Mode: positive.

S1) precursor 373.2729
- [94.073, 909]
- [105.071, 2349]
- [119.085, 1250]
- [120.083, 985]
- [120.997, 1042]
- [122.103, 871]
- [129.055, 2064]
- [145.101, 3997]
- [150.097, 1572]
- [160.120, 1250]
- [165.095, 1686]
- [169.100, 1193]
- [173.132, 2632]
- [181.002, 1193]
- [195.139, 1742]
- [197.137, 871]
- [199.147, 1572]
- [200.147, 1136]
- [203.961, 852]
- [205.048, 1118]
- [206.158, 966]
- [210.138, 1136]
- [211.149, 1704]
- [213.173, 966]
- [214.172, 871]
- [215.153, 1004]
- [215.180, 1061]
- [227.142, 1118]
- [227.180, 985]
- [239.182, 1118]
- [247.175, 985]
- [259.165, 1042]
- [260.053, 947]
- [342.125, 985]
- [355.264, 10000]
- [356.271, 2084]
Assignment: The ion is C24H37O3+. Observed at 240 s.
Candidates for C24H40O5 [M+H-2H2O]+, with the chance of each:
cholic acid, CC(CCC(=O)O)C1CCC2C3C(O)CC4CC(O)CCC4(C)C3CC(O)C12C: 23%
other: 77%
Peak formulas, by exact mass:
356.271 C24H36O2+•
355.264 C24H35O2+
227.180 C17H23+
227.142 C16H19O+
211.149 C16H19+
173.132 C13H17+
145.101 C11H13+
129.055 C6H9O3+
119.085 C9H11+
105.071 C8H9+

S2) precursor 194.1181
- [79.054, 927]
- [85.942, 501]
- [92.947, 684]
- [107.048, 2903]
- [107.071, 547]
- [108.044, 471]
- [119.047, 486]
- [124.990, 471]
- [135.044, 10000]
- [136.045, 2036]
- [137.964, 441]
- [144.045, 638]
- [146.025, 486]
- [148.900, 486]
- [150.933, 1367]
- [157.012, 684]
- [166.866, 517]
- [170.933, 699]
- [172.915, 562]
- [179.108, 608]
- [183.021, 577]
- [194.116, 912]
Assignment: The ion is C11H16NO2+. Observed at 259 s.
Peak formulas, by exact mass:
194.116 precursor
135.044 C8H7O2+
108.044 C6H6NO+
79.054 C6H7+

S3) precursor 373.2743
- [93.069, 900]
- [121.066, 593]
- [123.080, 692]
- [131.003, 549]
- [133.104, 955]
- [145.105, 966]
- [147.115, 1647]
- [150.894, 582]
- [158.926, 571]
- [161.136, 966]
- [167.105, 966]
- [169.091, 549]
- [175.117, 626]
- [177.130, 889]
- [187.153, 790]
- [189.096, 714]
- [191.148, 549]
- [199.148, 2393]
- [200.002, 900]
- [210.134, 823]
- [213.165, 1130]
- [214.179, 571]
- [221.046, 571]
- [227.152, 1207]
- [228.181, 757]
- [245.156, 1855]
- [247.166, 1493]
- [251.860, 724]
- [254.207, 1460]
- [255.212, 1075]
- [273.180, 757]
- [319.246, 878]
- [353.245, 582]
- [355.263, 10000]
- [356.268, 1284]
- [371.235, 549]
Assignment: The ion is C24H37O3+. Likely class: Steroids and steroid derivatives. Observed at 290 s.
Peak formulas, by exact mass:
355.263 C24H35O2+
199.148 C15H19+
123.080 C8H11O+

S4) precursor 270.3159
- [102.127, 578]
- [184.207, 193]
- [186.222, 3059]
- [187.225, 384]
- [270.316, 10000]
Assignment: The ion is C18H40N+. Likely class: Organonitrogen compounds. Observed at 324 s.
Peak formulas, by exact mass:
270.316 precursor
186.222 C12H28N+
102.127 C6H16N+

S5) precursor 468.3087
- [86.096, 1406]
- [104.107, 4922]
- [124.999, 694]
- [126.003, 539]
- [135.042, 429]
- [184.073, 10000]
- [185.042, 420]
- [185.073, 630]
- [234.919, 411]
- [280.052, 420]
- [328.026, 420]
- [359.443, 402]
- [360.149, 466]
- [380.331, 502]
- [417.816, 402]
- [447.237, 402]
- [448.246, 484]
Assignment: [M+H]+ of LPC 14:0, C22H46NO7P (rule-based lipid annotation). Observed at 331 s.
Peak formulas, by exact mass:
184.073 C5H15NO4P+
124.999 C2H6O4P+
104.107 C5H14NO+
86.096 C5H12N+

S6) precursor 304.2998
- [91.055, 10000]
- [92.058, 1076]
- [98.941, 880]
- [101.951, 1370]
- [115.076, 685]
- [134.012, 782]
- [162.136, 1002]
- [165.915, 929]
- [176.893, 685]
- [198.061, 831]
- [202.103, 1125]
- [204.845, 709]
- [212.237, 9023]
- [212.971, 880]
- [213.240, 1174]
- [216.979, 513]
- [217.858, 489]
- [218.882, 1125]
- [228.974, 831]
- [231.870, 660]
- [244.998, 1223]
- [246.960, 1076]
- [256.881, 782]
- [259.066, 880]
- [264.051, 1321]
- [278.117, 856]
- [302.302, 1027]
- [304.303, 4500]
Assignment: The ion is C21H38N+. Likely class: Benzene and substituted derivatives. Observed at 338 s.
Peak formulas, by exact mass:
304.303 precursor
212.237 C14H30N+
91.055 C7H7+

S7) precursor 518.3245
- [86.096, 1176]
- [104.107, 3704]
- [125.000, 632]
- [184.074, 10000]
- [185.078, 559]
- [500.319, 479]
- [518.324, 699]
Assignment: [M+H]+ of LPC 18:3, C26H48NO7P (rule-based lipid annotation). Double-bond position and branching are not determined. Observed at 341 s.
Peak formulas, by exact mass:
518.324 precursor
184.074 C5H15NO4P+
125.000 C2H6O4P+
104.107 C5H14NO+
86.096 C5H12N+

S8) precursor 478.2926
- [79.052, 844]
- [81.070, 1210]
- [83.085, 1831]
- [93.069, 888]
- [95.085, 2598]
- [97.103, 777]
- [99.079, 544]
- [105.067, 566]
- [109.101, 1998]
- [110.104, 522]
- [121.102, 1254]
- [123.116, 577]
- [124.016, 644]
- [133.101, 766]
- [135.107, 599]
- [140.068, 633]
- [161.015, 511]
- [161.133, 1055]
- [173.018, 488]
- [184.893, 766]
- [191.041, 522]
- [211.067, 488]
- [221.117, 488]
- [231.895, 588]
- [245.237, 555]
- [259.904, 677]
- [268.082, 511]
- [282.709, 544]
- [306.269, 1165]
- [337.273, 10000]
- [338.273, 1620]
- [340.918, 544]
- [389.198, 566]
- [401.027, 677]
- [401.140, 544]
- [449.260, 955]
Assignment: Fragments are those of a lysophosphatidylethanolamine. Mass fits LPE 18:2, C23H44NO7P, as [M+H]+. Observed at 352 s.
Peak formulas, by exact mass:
337.273 C21H37O3+
221.117 C13H17O3+
133.101 C10H13+
124.016 C2H7NO3P+
123.116 C9H15+
121.102 C9H13+
109.101 C8H13+
95.085 C7H11+
83.085 C6H11+
81.070 C6H9+

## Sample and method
MS platform: maXis
Preparation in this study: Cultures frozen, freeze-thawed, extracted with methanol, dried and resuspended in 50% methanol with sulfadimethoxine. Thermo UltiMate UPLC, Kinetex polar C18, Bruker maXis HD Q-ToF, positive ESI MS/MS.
Extract: methanol
Method: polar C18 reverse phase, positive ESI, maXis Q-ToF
Run type: medium control
Time: 72 h anaerobic incubation
Dataset: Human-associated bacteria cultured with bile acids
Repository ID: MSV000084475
